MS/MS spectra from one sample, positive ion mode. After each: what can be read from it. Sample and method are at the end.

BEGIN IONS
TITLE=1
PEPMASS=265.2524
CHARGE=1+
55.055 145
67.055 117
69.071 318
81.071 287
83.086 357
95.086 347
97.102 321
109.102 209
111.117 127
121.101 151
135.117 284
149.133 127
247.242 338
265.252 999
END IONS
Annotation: The ion is C18H33O+. Class: Fatty Acyls. Estimated probability 1.00. RT 45.6 min.
Peak formulas, by exact mass: 55.055 C4H7+; 67.055 C5H7+ (C13H26O lost); 69.071 C5H9+ (C13H24O lost); 81.071 C6H9+ (C12H24O lost); 83.086 C6H11+ (C12H22O lost); 95.086 C7H11+ (C11H22O lost); 97.102 C7H13+ (C11H20O lost); 109.102 C8H13+ (C10H20O lost); 111.117 C8H15+ (C10H18O lost); 121.101 C9H13+ (C9H20O lost); 135.117 C10H15+ (C8H18O lost); 149.133 C11H17+ (C7H16O lost); 265.252 precursor

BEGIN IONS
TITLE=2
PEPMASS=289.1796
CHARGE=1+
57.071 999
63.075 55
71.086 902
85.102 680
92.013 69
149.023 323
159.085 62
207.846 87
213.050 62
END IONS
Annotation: The ion is C18H25O3+. This ion alone may not settle the call. Estimated probability 0.95. RT 45.6 min.
Peak formulas, by exact mass: 57.071 C4H9+; 71.086 C5H11+; 85.102 C6H13+; 149.023 C8H5O3+ (C10H20 lost)

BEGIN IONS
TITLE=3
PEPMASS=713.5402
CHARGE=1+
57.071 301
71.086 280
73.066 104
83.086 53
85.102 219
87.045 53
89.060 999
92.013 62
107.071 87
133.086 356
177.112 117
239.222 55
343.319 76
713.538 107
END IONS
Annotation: The ion is C37H77O12+. Class: Organooxygen compounds. Estimated probability 0.92. RT 45.6 min.
Peak formulas, by exact mass: 57.071 C4H9+; 71.086 C5H11+; 73.066 C4H9O+; 83.086 C6H11+; 85.102 C6H13+; 87.045 C4H7O2+; 89.060 C4H9O2+; 107.071 C4H11O3+; 133.086 C6H13O3+; 177.112 C8H17O4+; 713.538 precursor

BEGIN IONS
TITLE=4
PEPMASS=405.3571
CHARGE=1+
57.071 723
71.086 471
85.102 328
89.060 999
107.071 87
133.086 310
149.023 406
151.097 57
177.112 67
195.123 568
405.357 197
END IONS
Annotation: C23H49O5+; most likely C23H48O5 as [M+H]+. No structure assigned. Class: Organooxygen compounds. Estimated probability 0.97. RT 45.6 min.
Peak formulas, by exact mass: 57.071 C4H9+; 71.086 C5H11+; 85.102 C6H13+; 107.071 C4H11O3+; 151.097 C6H15O4+; 195.123 C8H19O5+; 405.357 precursor
Candidates for C23H48O5 [M+H]+, with the chance of each: 2-[2-[2-(2-pentadecoxyethoxy)ethoxy]ethoxy]ethanol, CCCCCCCCCCCCCCCOCCOCCOCCOCCO (0.30); CC(C)CCCC(C)CCCC(C)CCOCCOCCOCCOCCO (0.04); none of these (0.66)

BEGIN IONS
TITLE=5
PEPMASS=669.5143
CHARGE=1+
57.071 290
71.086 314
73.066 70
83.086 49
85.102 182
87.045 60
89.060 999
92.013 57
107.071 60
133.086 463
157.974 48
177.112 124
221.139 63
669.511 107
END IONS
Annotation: The ion is C35H73O11+. Estimated probability 0.98. RT 45.7 min.
Peak formulas, by exact mass: 57.071 C4H9+; 71.086 C5H11+; 73.066 C4H9O+; 83.086 C6H11+; 85.102 C6H13+; 87.045 C4H7O2+; 89.060 C4H9O2+; 107.071 C4H11O3+; 133.086 C6H13O3+; 177.112 C8H17O4+; 221.139 C10H21O5+; 669.511 precursor

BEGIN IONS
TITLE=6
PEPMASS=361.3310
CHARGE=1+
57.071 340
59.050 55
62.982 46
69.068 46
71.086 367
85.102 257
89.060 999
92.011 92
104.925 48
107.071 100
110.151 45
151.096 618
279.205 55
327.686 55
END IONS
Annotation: C21H45O4+; most likely C21H44O4 as [M+H]+. No structure assigned. Class: Organooxygen compounds. Estimated probability 0.96. RT 45.8 min.
Peak formulas, by exact mass: 57.071 C4H9+; 59.050 C3H7O+; 71.086 C5H11+; 85.102 C6H13+; 107.071 C4H11O3+; 151.096 C6H15O4+
Candidates for C21H44O4 [M+H]+, with the chance of each: 2-[2-(2-pentadecoxyethoxy)ethoxy]ethanol, CCCCCCCCCCCCCCCOCCOCCOCCO (0.58); none of these (0.42)

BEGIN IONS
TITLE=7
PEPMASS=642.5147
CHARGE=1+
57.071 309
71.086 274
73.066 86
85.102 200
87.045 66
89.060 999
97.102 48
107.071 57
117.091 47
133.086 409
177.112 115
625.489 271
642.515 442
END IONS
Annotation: C33H72NO10+; most likely C33H68O10 as [M+NH4]+. No structure assigned. Estimated probability 0.97. RT 45.8 min.
Peak formulas, by exact mass: 57.071 C4H9+; 71.086 C5H11+; 73.066 C4H9O+; 85.102 C6H13+; 87.045 C4H7O2+; 89.060 C4H9O2+; 97.102 C7H13+; 107.071 C4H11O3+; 117.091 C6H13O2+; 133.086 C6H13O3+; 177.112 C8H17O4+; 642.515 precursor
Candidates for C33H68O10 [M+NH4]+, with the chance of each: CCCCCCCCCCCCCCCOCCOCCOCCOCCOCCOCCOCCOCCOCCO (0.30); none of these (0.70)

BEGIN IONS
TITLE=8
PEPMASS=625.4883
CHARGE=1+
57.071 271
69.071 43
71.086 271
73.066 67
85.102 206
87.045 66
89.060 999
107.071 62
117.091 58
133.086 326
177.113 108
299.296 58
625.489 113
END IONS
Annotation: C33H69O10+; most likely C33H68O10 as [M+H]+. No structure assigned. Class: Organooxygen compounds. Estimated probability 0.99. RT 45.9 min.
Peak formulas, by exact mass: 57.071 C4H9+; 69.071 C5H9+; 71.086 C5H11+; 73.066 C4H9O+; 85.102 C6H13+; 87.045 C4H7O2+; 89.060 C4H9O2+; 107.071 C4H11O3+; 117.091 C6H13O2+; 133.086 C6H13O3+; 177.113 C8H17O4+; 299.296 C19H39O2+; 625.489 precursor
Candidates for C33H68O10 [M+H]+, with the chance of each: CCCCCCCCCCCCCCCOCCOCCOCCOCCOCCOCCOCCOCCOCCO (0.30); none of these (0.70)

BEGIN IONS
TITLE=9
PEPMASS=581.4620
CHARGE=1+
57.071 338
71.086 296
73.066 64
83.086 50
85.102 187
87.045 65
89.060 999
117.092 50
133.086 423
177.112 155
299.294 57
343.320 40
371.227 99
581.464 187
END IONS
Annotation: C31H65O9+; most likely C31H64O9 as [M+H]+. No structure assigned. Class: Organooxygen compounds. Estimated probability 0.99. RT 46.0 min.
Peak formulas, by exact mass: 57.071 C4H9+; 71.086 C5H11+; 73.066 C4H9O+; 83.086 C6H11+; 85.102 C6H13+; 87.045 C4H7O2+; 117.092 C6H13O2+; 581.464 precursor
Candidates for C31H64O9 [M+H]+, with the chance of each: CCCCCCCCCCCCCCCOCCOCCOCCOCCOCCOCCOCCOCCO (0.46); none of these (0.54)

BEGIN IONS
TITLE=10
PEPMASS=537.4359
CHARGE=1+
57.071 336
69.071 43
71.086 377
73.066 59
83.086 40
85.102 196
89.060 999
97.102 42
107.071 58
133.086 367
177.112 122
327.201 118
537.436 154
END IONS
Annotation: C29H61O8+; most likely C29H60O8 as [M+H]+. No structure assigned. Class: Organooxygen compounds. Estimated probability 0.99. RT 46.1 min.
Peak formulas, by exact mass: 57.071 C4H9+; 69.071 C5H9+; 71.086 C5H11+; 73.066 C4H9O+; 83.086 C6H11+; 85.102 C6H13+; 97.102 C7H13+; 107.071 C4H11O3+; 537.436 precursor
Candidates for C29H60O8 [M+H]+, with the chance of each: CCCCCCCCCCCCCCCOCCOCCOCCOCCOCCOCCOCCO (0.47); CC(C)CCCC(C)CCCC(C)CCOCCOCCOCCOCCOCCOCCOCCO (0.04); none of these (0.49)

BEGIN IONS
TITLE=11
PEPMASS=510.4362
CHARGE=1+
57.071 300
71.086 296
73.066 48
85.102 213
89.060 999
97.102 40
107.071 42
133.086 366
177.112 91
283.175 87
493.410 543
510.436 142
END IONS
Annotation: C27H60NO7+; most likely C27H56O7 as [M+NH4]+. No structure assigned. Class: Organooxygen compounds. Estimated probability 0.99. RT 46.2 min.
Peak formulas, by exact mass: 57.071 C4H9+; 71.086 C5H11+; 73.066 C4H9O+; 85.102 C6H13+; 97.102 C7H13+; 107.071 C4H11O3+; 510.436 precursor
Candidates for C27H56O7 [M+NH4]+, with the chance of each: CCCCCCCCCCCCCCCOCCOCCOCCOCCOCCOCCO (0.57); none of these (0.43)

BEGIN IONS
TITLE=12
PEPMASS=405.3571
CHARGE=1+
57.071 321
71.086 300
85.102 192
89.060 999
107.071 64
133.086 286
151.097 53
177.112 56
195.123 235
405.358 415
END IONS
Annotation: C23H49O5+; most likely C23H48O5 as [M+H]+. No structure assigned. Class: Organooxygen compounds. Estimated probability 0.99. RT 46.4 min.
Peak formulas, by exact mass: 57.071 C4H9+; 71.086 C5H11+; 85.102 C6H13+; 107.071 C4H11O3+; 151.097 C6H15O4+; 195.123 C8H19O5+; 405.358 precursor
Candidates for C23H48O5 [M+H]+, with the chance of each: 2-[2-[2-(2-pentadecoxyethoxy)ethoxy]ethoxy]ethanol, CCCCCCCCCCCCCCCOCCOCCOCCOCCO (0.30); CC(C)CCCC(C)CCCC(C)CCOCCOCCOCCOCCO (0.04); none of these (0.66)

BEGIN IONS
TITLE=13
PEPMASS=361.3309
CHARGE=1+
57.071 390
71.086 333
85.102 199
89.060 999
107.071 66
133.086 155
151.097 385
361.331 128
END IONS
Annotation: C21H45O4+; most likely C21H44O4 as [M+H]+. No structure assigned. Class: Organooxygen compounds. Estimated probability 0.99. RT 46.6 min.
Peak formulas, by exact mass: 57.071 C4H9+; 71.086 C5H11+; 85.102 C6H13+; 107.071 C4H11O3+; 151.097 C6H15O4+; 361.331 precursor
Candidates for C21H44O4 [M+H]+, with the chance of each: 2-[2-(2-pentadecoxyethoxy)ethoxy]ethanol, CCCCCCCCCCCCCCCOCCOCCOCCO (0.60); none of these (0.40)

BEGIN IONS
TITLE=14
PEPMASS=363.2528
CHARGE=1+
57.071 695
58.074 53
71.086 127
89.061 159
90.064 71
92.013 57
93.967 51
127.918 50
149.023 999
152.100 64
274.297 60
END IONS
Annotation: C22H35O4+; most likely C22H34O4 as [M+H]+. No structure assigned. Class: Benzene and substituted derivatives. Estimated probability 0.97. RT 46.6 min.
Peak formulas, by exact mass: 57.071 C4H9+; 71.086 C5H11+; 149.023 C8H5O3+
Candidates for C22H34O4 [M+H]+, with the chance of each: Diisoheptyl phthalate, CC(C)CCCCOC(=O)c1ccccc1C(=O)OCCCCC(C)C (0.25); Diheptyl phthalate, CCCCCCCOC(=O)c1ccccc1C(=O)OCCCCCCC (0.10); bis(2-ethylpentyl) benzene-1,2-dicarboxylate, CCCC(CC)COC(=O)c1ccccc1C(=O)OCC(CC)CCC (0.03); bis(2,4-dimethylpentan-3-yl) benzene-1,2-dicarboxylate, CC(C)C(OC(=O)c1ccccc1C(=O)OC(C(C)C)C(C)C)C(C)C (0.03); bis(3-ethylpentan-3-yl) benzene-1,2-dicarboxylate, CCC(CC)(CC)OC(=O)c1ccccc1C(=O)OC(CC)(CC)CC (0.03); none of these (0.56)

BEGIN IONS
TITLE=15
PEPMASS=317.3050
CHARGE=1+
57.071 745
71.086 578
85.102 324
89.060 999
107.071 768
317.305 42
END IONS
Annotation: C19H41O3+; most likely C19H40O3 as [M+H]+. No structure assigned. Estimated probability 0.96. RT 46.7 min.
Peak formulas, by exact mass: 57.071 C4H9+; 71.086 C5H11+; 85.102 C6H13+; 107.071 C4H11O3+; 317.305 precursor
Candidates for C19H40O3 [M+H]+, with the chance of each: 2-(2-pentadecoxyethoxy)ethanol, CCCCCCCCCCCCCCCOCCOCCO (0.25); CC(C)CCCCCCCCCCCCOCCOCCO (in silico) (0.04); 2-[2-(3,7,11-trimethyldodecoxy)ethoxy]ethanol, CC(C)CCCC(C)CCCC(C)CCOCCOCCO (0.03); none of these (0.68)

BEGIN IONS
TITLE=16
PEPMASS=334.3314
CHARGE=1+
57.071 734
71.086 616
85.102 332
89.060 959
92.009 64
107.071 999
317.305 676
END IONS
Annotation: C19H44NO3+; most likely C19H40O3 as [M+NH4]+. No structure assigned. Class: Organooxygen compounds. Estimated probability 0.91. RT 46.7 min.
Peak formulas, by exact mass: 57.071 C4H9+; 71.086 C5H11+; 85.102 C6H13+; 107.071 C4H11O3+
Candidates for C19H40O3 [M+NH4]+, with the chance of each: 2-(2-pentadecoxyethoxy)ethanol, CCCCCCCCCCCCCCCOCCOCCO (0.21); CC(C)CCCCCCCCCCCCOCCOCCO (in silico) (0.06); 2-[2-(3,7,11-trimethyldodecoxy)ethoxy]ethanol, CC(C)CCCC(C)CCCC(C)CCOCCOCCO (0.04); none of these (0.69)

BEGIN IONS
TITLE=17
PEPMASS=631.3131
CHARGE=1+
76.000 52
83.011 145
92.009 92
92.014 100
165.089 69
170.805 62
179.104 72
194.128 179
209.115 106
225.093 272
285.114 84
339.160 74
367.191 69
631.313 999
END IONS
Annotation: Unassigned. RT 47.1 min.

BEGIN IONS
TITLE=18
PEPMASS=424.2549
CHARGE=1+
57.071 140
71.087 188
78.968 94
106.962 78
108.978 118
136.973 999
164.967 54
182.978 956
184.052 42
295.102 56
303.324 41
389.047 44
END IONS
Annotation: C20H42NO4S2+; most likely C20H38O4S2 as [M+NH4]+. No structure assigned. Estimated probability 0.93. RT 47.8 min.
Peak formulas, by exact mass: 57.071 C4H9+; 71.087 C5H11+; 78.968 CH3S2+; 106.962 C2H3OS2+; 108.978 C2H5OS2+; 136.973 C3H5O2S2+; 164.967 C4H5O3S2+; 182.978 C4H7O4S2+
Candidates for C20H38O4S2 [M+NH4]+, with the chance of each: CCCCC(CC)COC(=O)CSSCC(=O)OCC(CC)CCCC (0.21); CC(C)CCCCCOC(=O)CSSCC(=O)OCCCCCC(C)C (0.07); octyl 2-[(2-octoxy-2-oxoethyl)disulfanyl]acetate, CCCCCCCCOC(=O)CSSCC(=O)OCCCCCCCC (0.04); CCCCCC(CC)OC(=O)CSSCC(=O)OC(CC)CCCCC (0.04); none of these (0.64)

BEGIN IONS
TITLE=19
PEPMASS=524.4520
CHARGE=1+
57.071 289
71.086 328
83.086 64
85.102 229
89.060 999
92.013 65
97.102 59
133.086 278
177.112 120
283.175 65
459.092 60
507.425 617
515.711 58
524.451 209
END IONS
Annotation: C28H62NO7+; most likely C28H58O7 as [M+NH4]+. No structure assigned. Class: Organooxygen compounds. Estimated probability 0.97. RT 48.4 min.
Peak formulas, by exact mass: 57.071 C4H9+; 71.086 C5H11+; 83.086 C6H11+; 85.102 C6H13+; 97.102 C7H13+; 524.451 precursor
Candidates for C28H58O7 [M+NH4]+, with the chance of each: CCCCCCCCCCCCCCCCOCCOCCOCCOCCOCCOCCO (0.30); none of these (0.70)

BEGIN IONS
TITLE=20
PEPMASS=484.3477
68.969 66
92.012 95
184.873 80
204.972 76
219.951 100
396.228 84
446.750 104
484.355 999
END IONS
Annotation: Not annotated. RT 48.4 min.

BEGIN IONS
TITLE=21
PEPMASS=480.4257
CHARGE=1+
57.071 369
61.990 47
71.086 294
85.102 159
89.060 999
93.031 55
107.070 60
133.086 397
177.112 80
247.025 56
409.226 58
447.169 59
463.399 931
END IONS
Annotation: C26H58NO6+; most likely C26H54O6 as [M+NH4]+. No structure assigned. Class: Organooxygen compounds. Estimated probability 0.94. RT 48.5 min.
Peak formulas, by exact mass: 57.071 C4H9+; 71.086 C5H11+; 85.102 C6H13+; 107.070 C4H11O3+
Candidates for C26H54O6 [M+NH4]+, with the chance of each: 2-[2-[2-[2-(2-hexadecoxyethoxy)ethoxy]ethoxy]ethoxy]ethanol, CCCCCCCCCCCCCCCCOCCOCCOCCOCCOCCO (0.30); none of these (0.70)

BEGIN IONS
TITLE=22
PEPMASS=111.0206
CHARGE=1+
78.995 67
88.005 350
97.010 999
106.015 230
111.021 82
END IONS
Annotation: No confident match or formula. RT 50.5 min.

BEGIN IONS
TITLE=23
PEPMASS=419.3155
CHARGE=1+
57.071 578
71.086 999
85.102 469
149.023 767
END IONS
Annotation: Level 2: Diisononyl phthalate | C26H42O4 | [M+H]+ | CC(C)CCCCCCOC(=O)c1ccccc1C(=O)OCCCCCCC(C)C Isomers are not excluded. RT 50.7 min.
Peak formulas, by exact mass: 57.071 C4H9+; 71.086 C5H11+; 85.102 C6H13+; 149.023 C8H5O3+

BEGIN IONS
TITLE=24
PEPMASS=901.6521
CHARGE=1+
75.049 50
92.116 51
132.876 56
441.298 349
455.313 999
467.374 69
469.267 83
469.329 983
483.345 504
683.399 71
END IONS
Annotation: No annotation. RT 51.7 min.

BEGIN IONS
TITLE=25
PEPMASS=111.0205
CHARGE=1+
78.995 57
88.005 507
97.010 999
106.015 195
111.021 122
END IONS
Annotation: Not annotated. RT 52.4 min.

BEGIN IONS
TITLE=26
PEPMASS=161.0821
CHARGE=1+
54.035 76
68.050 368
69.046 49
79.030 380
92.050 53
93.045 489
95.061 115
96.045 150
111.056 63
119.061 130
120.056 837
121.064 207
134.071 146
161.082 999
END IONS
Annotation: The ion is C8H9N4+. Estimated probability 1.00. RT 54.8 min.
Peak formulas, by exact mass: 54.035 C3H4N+ (C5H5N3 lost); 68.050 C4H6N+ (C4H3N3 lost); 69.046 C3H5N2+ (C5H4N2 lost); 79.030 C4H3N2+ (C4H6N2 lost); 92.050 C6H6N+ (C2H3N3 lost); 93.045 C5H5N2+ (C3H4N2 lost); 95.061 C5H7N2+ (C3H2N2 lost); 119.061 C7H7N2+ (CH2N2 lost); 120.056 C6H6N3+ (C2H3N lost); 121.064 C6H7N3+•; 134.071 C7H8N3+ (HCN lost); 161.082 precursor

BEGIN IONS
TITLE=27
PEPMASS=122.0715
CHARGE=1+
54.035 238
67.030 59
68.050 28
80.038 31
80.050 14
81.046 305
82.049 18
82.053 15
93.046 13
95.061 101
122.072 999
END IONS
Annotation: The ion is C6H8N3+. Estimated probability 1.00. RT 54.8 min.
Peak formulas, by exact mass: 54.035 C3H4N+ (C3H4N2 lost); 67.030 C3H3N2+ (C3H5N lost); 68.050 C4H6N+ (C2H2N2 lost); 80.038 C4H4N2+•; 80.050 C5H6N+ (CH2N2 lost); 81.046 C4H5N2+ (C2H3N lost); 93.046 C5H5N2+ (CH3N lost); 95.061 C5H7N2+ (HCN lost); 122.072 precursor

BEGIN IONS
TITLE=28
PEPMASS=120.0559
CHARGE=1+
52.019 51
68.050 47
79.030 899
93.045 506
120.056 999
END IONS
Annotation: The ion is C6H6N3+. Estimated probability 1.00. RT 54.9 min.
Peak formulas, by exact mass: 52.019 C3H2N+ (C3H4N2 lost); 79.030 C4H3N2+ (C2H3N lost); 93.045 C5H5N2+ (HCN lost); 120.056 precursor

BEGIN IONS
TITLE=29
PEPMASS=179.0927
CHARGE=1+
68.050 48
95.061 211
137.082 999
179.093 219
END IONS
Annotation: C8H11N4O+; most likely C8H10N4O as [M+H]+. No structure assigned. Estimated probability 0.91. RT 54.9 min.
Peak formulas, by exact mass: 68.050 C4H6N+ (C4H5N3O lost); 95.061 C5H7N2+ (C3H4N2O lost); 137.082 C6H9N4+ (C2H2O lost); 179.093 precursor

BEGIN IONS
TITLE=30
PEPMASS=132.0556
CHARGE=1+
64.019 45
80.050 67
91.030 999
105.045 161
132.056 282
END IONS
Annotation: The ion is C7H6N3+. Estimated probability 1.00. RT 54.9 min.
Peak formulas, by exact mass: 64.019 C4H2N+ (C3H4N2 lost); 91.030 C5H3N2+ (C2H3N lost); 105.045 C6H5N2+ (HCN lost); 132.056 precursor

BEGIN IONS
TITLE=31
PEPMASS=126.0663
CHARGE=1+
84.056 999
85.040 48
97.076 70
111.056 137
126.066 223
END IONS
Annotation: C5H8N3O+; most likely C5H7N3O as [M+H]+. No structure assigned. Estimated probability 0.91. RT 54.9 min.
Peak formulas, by exact mass: 84.056 C3H6N3+ (C2H2O lost); 85.040 C3H5N2O+ (C2H3N lost); 126.066 precursor

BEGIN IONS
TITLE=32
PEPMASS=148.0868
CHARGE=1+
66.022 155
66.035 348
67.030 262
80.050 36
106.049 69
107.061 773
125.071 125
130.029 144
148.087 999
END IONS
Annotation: The ion is C8H10N3+. Estimated probability 0.96. RT 54.9 min.
Peak formulas, by exact mass: 66.022 C3H2N2+•; 66.035 C4H4N+ (C4H6N2 lost); 67.030 C3H3N2+ (C5H7N lost); 80.050 C5H6N+ (C3H4N2 lost); 107.061 C6H7N2+ (C2H3N lost); 148.087 precursor

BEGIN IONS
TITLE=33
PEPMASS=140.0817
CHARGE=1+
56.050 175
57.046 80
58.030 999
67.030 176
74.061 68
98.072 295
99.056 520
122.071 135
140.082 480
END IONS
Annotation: The ion is C6H10N3O+. Estimated probability 1.00. RT 54.9 min.
Peak formulas, by exact mass: 56.050 C3H6N+ (C3H4N2O lost); 57.046 C2H5N2+ (C4H5NO lost); 58.030 C2H4NO+ (C4H6N2 lost); 67.030 C3H3N2+ (C3H7NO lost); 74.061 C3H8NO+ (C3H2N2 lost); 98.072 C4H8N3+ (C2H2O lost); 99.056 C4H7N2O+ (C2H3N lost); 122.071 C6H8N3+ (H2O lost); 140.082 precursor

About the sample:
Instrument: Q Exactive
This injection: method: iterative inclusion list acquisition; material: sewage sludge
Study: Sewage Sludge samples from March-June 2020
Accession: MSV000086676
